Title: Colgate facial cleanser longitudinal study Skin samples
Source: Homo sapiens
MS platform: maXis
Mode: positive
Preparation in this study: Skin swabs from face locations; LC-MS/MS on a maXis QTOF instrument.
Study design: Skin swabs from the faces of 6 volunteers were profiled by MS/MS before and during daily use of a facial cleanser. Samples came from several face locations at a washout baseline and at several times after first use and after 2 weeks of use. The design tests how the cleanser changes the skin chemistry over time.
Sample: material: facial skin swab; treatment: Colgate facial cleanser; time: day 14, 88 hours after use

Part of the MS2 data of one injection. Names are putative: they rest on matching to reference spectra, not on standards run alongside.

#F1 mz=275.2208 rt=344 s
Weak | 165.1617; 83.0867 [C6H11+]
Medium | 258.2133; 95.0851 [C7H11+]; 109.1016 [C8H13+]; 184.1775; 275.2206 [C15H31O4+ precursor]
Strong | 257.2107 [C15H29O3+ loss of H2O]; 183.1737 [C12H23O+ loss of C3H8O3]
Call: Lipid MG 12:0 (C15H30O4, [M+H]+); chains and positions are not fixed. Estimated probability 0.92.

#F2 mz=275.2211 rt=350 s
Weak | 165.1578; 259.2191; 83.0857 [C6H11+]
Medium | 258.2130; 184.1748; 95.0841 [C7H11+]; 201.1867; 275.2181 [C15H31O4+ precursor]
Strong | 183.1737 [C12H23O+ loss of C3H8O3]; 257.2104 [C15H29O3+ loss of H2O]
Call: Lipid MG 12:0 (C15H30O4, [M+H]+); chains and positions are not fixed. Estimated probability 0.92.

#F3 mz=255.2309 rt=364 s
Weak | 195.1746 [C13H23O+ loss of C3H8O]; 157.1198; 125.0948 [C8H13O+]
Medium | 97.1011 [C7H13+]; 129.0908 [C7H13O2+]; 163.1480; 181.1586 [C12H21O+ loss of C4H10O]; 185.1524 [C11H21O2+ loss of C5H10]; 149.1320; 95.0868; 167.1432 [C11H19O+ loss of C5H12O]; 121.1012 [C9H13+]; 135.1172 [C10H15+]; 238.2228; 107.0846 [C8H11+]; 139.1095; 220.2166; 153.1269 [C10H17O+]; 109.0996
Strong | 237.2213 [C16H29O+ loss of H2O]; 255.2314 [C16H31O2+ precursor]; 219.2112 [C16H27+ loss of 2 H2O]
Call: Ion formula C16H31O2+; adduct and structure open. Estimated probability 1.00.

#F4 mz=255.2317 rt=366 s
Weak | 200.1676; 199.1681 [C12H23O2+ loss of C4H8]
Medium | 185.1537 [C11H21O2+ loss of C5H10]; 238.2218; 125.0969 [C8H13O+]; 95.0849 [C7H11+]; 97.0670; 135.1152; 115.0755 [C6H11O2+]; 97.1011 [C7H13+]; 153.1284 [C10H17O+]; 157.1228 [C9H17O2+ loss of C7H14]; 167.1408; 220.2086; 129.0901 [C7H13O2+]; 85.1030; 111.0792 [C7H11O+]; 139.1106 [C9H15O+]; 121.1009 [C9H13+]
Strong | 237.2193 [C16H29O+ loss of H2O]; 219.2102 [C16H27+ loss of 2 H2O]; 255.2318 [C16H31O2+ precursor]
Call: Ion formula C16H31O2+; adduct and structure open. Estimated probability 1.00.

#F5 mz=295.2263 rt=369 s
Weak | 179.1433 [C12H19O+]; 133.1022 [C10H13+]; 231.2207; 161.1318 [C12H17+]; 259.2021; 121.1047; 175.1466 [C13H19+]; 279.2272; 191.1772; 163.1526; 198.1051; 97.0644 [C6H9O+]; 261.2145; 177.1269 [C12H17O+]
Medium | 295.2293 [C18H31O3+ precursor]; 278.2216; 293.2074
Strong | 277.2163 [C18H29O2+ loss of H2O]
Call: Ion C18H31O3+, likely [M+H]+ of C18H30O3; structure open. Estimated probability 0.90.

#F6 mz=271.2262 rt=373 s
Weak | 121.0981; 97.1020 [C7H13+]; 254.2195; 208.2166
Medium | 109.1007 [C8H13+]; 211.2040 [C14H27O+ loss of C2H4O2]; 236.2065; 137.1340; 151.1481 [C11H19+]; 111.1178 [C8H15+]; 193.1952 [C14H25+ loss of C2H6O3]; 97.0671; 161.1314; 125.1323 [C9H17+]; 123.1170 [C9H15+]; 252.2423
Strong | 235.2060 [C16H27O+ loss of 2 H2O]; 253.2142 [C16H29O2+ loss of H2O]; 217.1964 [C16H25+ loss of 3 H2O]; 207.2099 [C15H27+ loss of CH2O2 + H2O]; 95.0855 [C7H11+]; 271.2281 [C16H31O3+ precursor]
Call: Ion formula C16H31O3+; adduct and structure open. Estimated probability 1.00.

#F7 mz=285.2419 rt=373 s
Weak | 95.0856 [C7H11+]; 123.1152; 193.1566; 197.1523 [C12H21O2+ loss of C5H12O]; 165.1238; 179.1433; 211.1723; 183.1353; 125.1302; 207.2099 [C15H27+ loss of C2H6O3]; 85.0987; 175.1481
Medium | 285.2386 [C17H33O3+ precursor]; 268.2338; 249.2194 [C17H29O+ loss of 2 H2O]; 111.1170 [C8H15+]; 97.1012 [C7H13+]
Strong | 267.2314 [C17H31O2+ loss of H2O]
Call: Ion formula C17H33O3+; adduct and structure open. Estimated probability 0.99.

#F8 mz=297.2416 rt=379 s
Weak | 281.2430; 223.2008; 99.0853; 262.2195; 97.1001 [C7H13+]; 259.2081; 81.0697 [C6H9+]; 244.2049; 187.1486; 235.0601; 277.2228; 272.1018; 295.2175
Medium | 280.2370; 147.1175 [C11H15+]; 291.1267; 163.1458; 161.1363; 261.2144; 123.1168 [C9H15+]
Strong | 279.2321 [C18H31O2+ loss of H2O]; 297.2419 [C18H33O3+ precursor]
Call: Ion formula C18H33O3+; adduct and structure open. Estimated probability 0.99.

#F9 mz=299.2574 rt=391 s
Weak | 189.1616; 280.2318; 123.1167 [C9H15+]; 264.2407; 165.1635 [C12H21+]; 225.1846 [C14H25O2+ loss of C4H10O]; 157.1237; 83.0857 [C6H11+]
Medium | 245.2242 [C18H29+ loss of 3 H2O]; 299.2549 [C18H35O3+ precursor]; 282.2520; 97.1021 [C7H13+]; 111.1193; 185.1590; 107.0847 [C8H11+]; 95.0852 [C7H11+]; 125.1319 [C9H17+]; 207.1750; 179.1792 [C13H23+]; 147.1139
Strong | 281.2465 [C18H33O2+ loss of H2O]; 263.2361 [C18H31O+ loss of 2 H2O]
Call: Ion formula C18H35O3+; adduct and structure open. Estimated probability 1.00.

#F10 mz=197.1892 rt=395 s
Weak | 131.9732
Medium | 124.1214; 153.0990; 132.9597; 109.0101; 177.9546
Strong | 123.1177 [C9H15+ loss of C4H10O]; 95.0860 [C7H11+]; 179.1798 [C13H23+ loss of H2O]; 197.1900 [C13H25O+ precursor]; 109.1005 [C8H13+ loss of C5H12O]; 97.1013 [C7H13+]; 113.9640
Call: Ion formula C13H25O+; adduct and structure open. Estimated probability 1.00.

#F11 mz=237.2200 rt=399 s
Weak | 97.1014 [C7H13+]; 137.1315 [C10H17+]; 163.1487 [C12H19+ loss of C4H10O]; 135.1170 [C10H15+]; 95.0840; 149.1357; 123.1137; 111.0788; 197.9888; 112.0810; 125.0939; 139.1148; 195.9968; 115.1095; 220.2115; 111.1161 [C8H15+]; 109.0976; 79.0546 [C6H7+]; 93.0702 [C7H9+]; 107.0889
Medium | 219.2119 [C16H27+ loss of H2O]
Strong | 237.2205 [C16H29O+ precursor]
Call: Ion formula C16H29O+; adduct and structure open. Estimated probability 0.99.

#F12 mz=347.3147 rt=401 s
Weak | 85.1030; 345.2029; 225.2193; 97.0995; 125.1324 [C9H17+]; 327.1534; 113.1345; 329.2723; 128.1541; 127.1529; 329.2488
Medium | 89.0578; 133.0850; 107.0738; 237.2196; 311.2483
Strong | 151.0956 [C6H15O4+]; 347.3148 [C20H43O4+ precursor]
Call: Ion C20H43O4+, likely [M+H]+ of C20H42O4; structure open. Likely class: Organooxygen compounds. Estimated probability 0.96.
Chance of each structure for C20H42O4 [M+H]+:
2-[2-(2-tetradecoxyethoxy)ethoxy]ethanol, CCCCCCCCCCCCCCOCCOCCOCCO 38%
not listed 62%

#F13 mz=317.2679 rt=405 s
Weak | 315.2454
Medium | 123.1175 [C9H15+]; 299.1190; 111.1159 [C8H15+]; 207.2114 [C15H27+]; 125.1314 [C9H17+]; 225.2210 [C15H29O+ loss of C3H8O3]; 191.0341; 151.0961 [C6H15O4+]; 126.1357; 256.2405; 208.2103; 269.1111; 315.1401; 226.2276; 96.0886; 109.0996; 259.0873; 83.0852 [C6H11+]; 315.1679
Strong | 299.2587 [C18H35O3+ loss of H2O]; 300.2653
Call: Ion formula C18H37O4+; adduct and structure open. Estimated probability 0.99.

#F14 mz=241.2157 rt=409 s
Weak | 199.1721; 123.1166 [C9H15+]
Medium | 153.1275 [C10H17O+ loss of C5H12O]; 167.1424 [C11H19O+ loss of C4H10O]; 171.1370 [C10H19O2+ loss of C5H10]; 95.0851 [C7H11+]; 135.1158; 139.1109 [C9H15O+]; 97.1016 [C7H13+]; 185.1518 [C11H21O2+ loss of C4H8]; 224.2091; 121.0997 [C9H13+]; 206.1986; 109.0990; 143.1071 [C8H15O2+ loss of C7H14]; 163.1489 [C12H19+ loss of C3H10O2]; 85.1001 [C6H13+]; 115.0758 [C6H11O2+]; 181.1924
Strong | 223.2051 [C15H27O+ loss of H2O]; 241.2143 [C15H29O2+ precursor]; 205.1942 [C15H25+ loss of 2 H2O]
Call: Ion formula C15H29O2+; adduct and structure open. Possibly formed in the source. Estimated probability 1.00.

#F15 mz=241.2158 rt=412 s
Weak | 143.1039; 123.1175 [C9H15+]; 129.0878; 109.1008 [C8H13+]; 157.1177; 171.1367 [C10H19O2+ loss of C5H10]; 121.1023 [C9H13+]; 181.1642; 107.0872; 206.1934
Medium | 167.1410; 224.2108; 135.1158; 97.1020 [C7H13+]; 149.1299; 153.1278 [C10H17O+ loss of C5H12O]; 139.1099; 111.0807 [C7H11O+]; 85.1036
Strong | 223.2051 [C15H27O+ loss of H2O]; 205.1945 [C15H25+ loss of 2 H2O]; 241.2146 [C15H29O2+ precursor]
Call: Ion formula C15H29O2+; adduct and structure open. Possibly formed in the source. Estimated probability 1.00.

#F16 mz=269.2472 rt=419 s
Weak | 137.1318 [C10H17+]; 95.0864 [C7H11+]; 209.2258 [C15H29+ loss of C2H4O2]; 163.1475
Medium | 247.2259; 269.2460 [C17H33O2+ precursor]; 251.2368 [C17H31O+ loss of H2O]; 233.2267 [C17H29+ loss of 2 H2O]; 230.2198
Strong | 229.2147 [C14H29O2+ loss of C3H4]; 211.2048 [C14H27O+ loss of C3H6O]
Call: Ion formula C17H33O2+; adduct and structure open. Likely class: Fatty Acyls. Estimated probability 0.99.

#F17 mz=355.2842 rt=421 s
Weak | 133.1027; 121.1022 [C9H13+]; 123.1165 [C9H15+]; 161.1349; 165.1639 [C12H21+]; 163.1500; 175.1474 [C13H19+]; 338.2755; 109.1019 [C8H13+]; 141.1255; 97.1003 [C7H13+]; 118.0882
Medium | 337.2723 [C21H37O3+ loss of H2O]; 355.2813 [C21H39O4+ precursor]; 264.2394; 179.1786 [C13H23+]; 246.2314; 95.0855 [C7H11+]
Strong | 263.2360 [C18H31O+ loss of C3H8O3]; 353.2652; 245.2253 [C18H29+]
Call: Ion C21H39O4+, likely [M+H]+ of C21H38O4; structure open. Likely class: Fatty Acyls. Estimated probability 0.94.

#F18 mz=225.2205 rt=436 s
Medium | 207.2107 [C15H27+ loss of H2O]; 125.1292; 138.1361; 208.2150; 83.0797; 112.1215; 165.1613; 99.0828; 131.9741; 158.9783; 107.0843 [C8H11+]; 156.9847; 187.9975
Strong | 95.0855 [C7H11+]; 109.1017 [C8H13+]; 225.2212 [C15H29O+ precursor]; 137.1318 [C10H17+ loss of C5H12O]; 97.1001 [C7H13+]; 123.1160 [C9H15+]; 111.1162 [C8H15+]; 81.0702 [C6H9+]; 151.1478 [C11H19+ loss of C4H10O]
Call: Ion formula C15H29O+; adduct and structure open. Estimated probability 1.00.

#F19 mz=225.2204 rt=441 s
Weak | 83.0851 [C6H11+]; 207.2178; 151.1483 [C11H19+ loss of C4H10O]; 209.1238; 201.9685; 102.9470; 127.1098; 138.1316
Medium | 109.1022 [C8H13+]; 123.1189; 97.1020 [C7H13+]; 81.0691 [C6H9+]; 99.1180 [C7H15+]; 96.0895; 139.1506; 111.1157 [C8H15+]; 137.1344; 200.9751; 125.1328 [C9H17+]
Strong | 95.0858 [C7H11+]; 85.1016 [C6H13+]; 225.2224 [C15H29O+ precursor]
Call: Ion formula C15H29O+; adduct and structure open. Estimated probability 1.00.

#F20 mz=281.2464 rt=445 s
Weak | 221.2277 [C16H29+ loss of C2H4O2]; 193.1596 [C13H21O+ loss of C5H12O]; 264.2406
Medium | 281.2433; 97.1025; 95.0844 [C7H11+]; 207.1734 [C14H23O+ loss of C4H10O]; 189.1646; 149.1320 [C11H17+]; 246.2303; 83.0859 [C6H11+]; 109.1046; 169.1230 [C10H17O2+]; 175.1464; 133.1002 [C10H13+]; 111.1158 [C8H15+]; 197.1508; 135.1135; 163.1509; 161.1336
Strong | 263.2361 [C18H31O+ loss of H2O]; 245.2258 [C18H29+ loss of 2 H2O]
Call: Ion formula C18H33O2+; adduct and structure open. Likely class: Fatty Acyls. Estimated probability 1.00.

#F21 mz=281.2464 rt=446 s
Medium | 281.2456 [C18H33O2+ precursor]; 111.1192; 133.1013 [C10H13+]; 125.1334 [C9H17+]; 246.2250; 97.1016 [C7H13+]; 95.0856 [C7H11+]; 193.1578 [C13H21O+ loss of C5H12O]; 135.1166 [C10H15+]; 221.2197; 109.1015 [C8H13+]; 207.1731 [C14H23O+ loss of C4H10O]; 121.1009 [C9H13+]; 137.0971 [C9H13O+]; 179.1398; 169.1174; 165.1275 [C11H17O+]; 155.1086; 185.1539 [C11H21O2+ loss of C7H12]; 189.1630
Strong | 263.2377 [C18H31O+ loss of H2O]; 245.2225
Call: Ion formula C18H33O2+; adduct and structure open. Likely class: Fatty Acyls. Estimated probability 1.00.

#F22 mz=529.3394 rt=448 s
Weak | 133.0853 [C6H13O3+]; 89.0593 [C4H9O2+]; 451.3846
Medium | 450.3860; 239.1482 [C10H23O6+]; 177.1131 [C8H17O4+]
Strong | 449.3827 [C25H53O6+ loss of SO3]
Call: Ion C25H53O9S+, likely [M+H]+ of C25H52O9S; structure open. Likely class: Organic sulfuric acids and derivatives. Estimated probability 0.92.
Chance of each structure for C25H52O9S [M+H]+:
CCCCCCCCCCCCCCCOCCOCCOCCOCCOCCOS(=O)(=O)O 46%
not listed 54%

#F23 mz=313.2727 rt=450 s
Weak | 165.1299; 282.2498; 193.1575; 207.1749; 167.1426 [C11H19O+]; 252.2391; 153.1256; 197.1517 [C12H21O2+]; 163.1487 [C12H19+]; 165.1601; 253.2455; 185.1521 [C11H21O2+]; 125.1299
Medium | 313.2751 [C19H37O3+ precursor]; 281.2460 [C18H33O2+ loss of CH4O]; 111.1160 [C8H15+]; 268.2376; 249.2233; 97.1008 [C7H13+]; 285.2418 [C17H33O3+ loss of C2H4]; 297.2786
Strong | 267.2306 [C17H31O2+ loss of C2H6O]
Call: Ion formula C19H37O3+; adduct and structure open. Estimated probability 0.96.

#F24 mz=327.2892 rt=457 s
Medium | 245.2281; 279.2240; 309.2764 [C20H37O2+ loss of H2O]; 251.2351 [C17H31O+ loss of C3H8O2]; 327.2845; 95.0849 [C7H11+]; 207.1794; 238.2249; 264.2358; 163.1432; 83.0812; 111.1172 [C8H15+]; 180.1349; 225.8735; 171.1077; 289.0919; 108.0876; 165.1250; 162.9966; 221.2216; 277.1645
Strong | 263.2369 [C18H31O+ loss of C2H8O2]
Call: Ion formula C20H39O3+; adduct and structure open. Likely class: Fatty Acyls. Estimated probability 0.97.

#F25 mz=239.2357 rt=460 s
Weak | 82.0733; 138.1394; 79.0515; 100.1268; 96.0881; 135.1155
Medium | 81.0704 [C6H9+]; 99.1166 [C7H15+]; 123.1173 [C9H15+]; 83.0857 [C6H11+]; 111.1172 [C8H15+]; 97.1049; 127.1484 [C9H19+]; 137.1376; 191.1777 [C14H23+ loss of C2H8O]; 221.2239
Strong | 95.0856 [C7H11+]; 85.1012 [C6H13+]; 109.1008 [C8H13+]; 239.2379 [C16H31O+ precursor]
Call: Ion formula C16H31O+; adduct and structure open. Likely class: Fatty Acyls. Estimated probability 1.00.

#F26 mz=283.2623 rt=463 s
Weak | 207.2078
Medium | 167.1418 [C11H19O+]; 199.1711; 209.1951; 181.1586 [C12H21O+]; 153.1305; 163.1494; 195.1717; 97.1021 [C7H13+]; 171.1383 [C10H19O2+]; 95.0873; 139.1107 [C9H15O+]; 111.0830; 143.1057 [C8H15O2+]; 107.0862 [C8H11+]; 248.2438; 157.1218 [C9H17O2+]; 186.1596; 266.2537
Strong | 265.2527 [C18H33O+ loss of H2O]; 247.2395; 283.2624 [C18H35O2+ precursor]
Call: Ion formula C18H35O2+; adduct and structure open. Estimated probability 1.00.

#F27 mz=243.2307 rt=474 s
Weak | 164.1570; 95.0852 [C7H11+]; 221.8618; 89.0582; 123.1183; 97.1015 [C7H13+]; 125.0973; 185.0820; 201.1873; 210.1944; 144.9819; 103.0748 [C5H11O2+]; 216.2020; 159.1367 [C9H19O2+ loss of C6H12]; 226.1759; 198.8375; 111.0869; 177.1595; 163.1457
Strong | 243.2302 [C15H31O2+ precursor]; 215.2012 [C13H27O2+ loss of C2H4]; 233.2099
Call: Ion C15H31O2+, likely [M+H]+ of C15H30O2; structure open. Likely class: Fatty Acyls. Estimated probability 0.92.
Chance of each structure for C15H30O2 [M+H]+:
Ethyl tridecanoate, CCCCCCCCCCCCC(=O)OCC 36%
not listed 64%

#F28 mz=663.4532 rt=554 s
Weak | 440.2049; 251.0441; 384.1417; 328.0820; 609.3943; 307.1055; 497.2613
Medium | 551.3264 [C34H48O4P+]; 607.3911 [C38H56O4P+ loss of C4H8]; 439.2018 [C26H32O4P+]; 383.1399 [C22H24O4P+]; 327.0780; 496.2695; 552.3331; 608.3970
Strong | 663.4530 [C42H64O4P+ precursor]; 495.2647 [C30H40O4P+]
Call: Level 2: Tris(2,4-di-tert-butylphenyl)phosphate | C42H63O4P | [M+H]+ | CC(C)(C)c1ccc(OP(=O)(Oc2ccc(C(C)(C)C)cc2C(C)(C)C)Oc2ccc(C(C)(C)C)cc2C(C)(C)C)c(C(C)(C)C)c1. Compound class: Organic acids and derivatives / Organic phosphoric acids and derivatives.
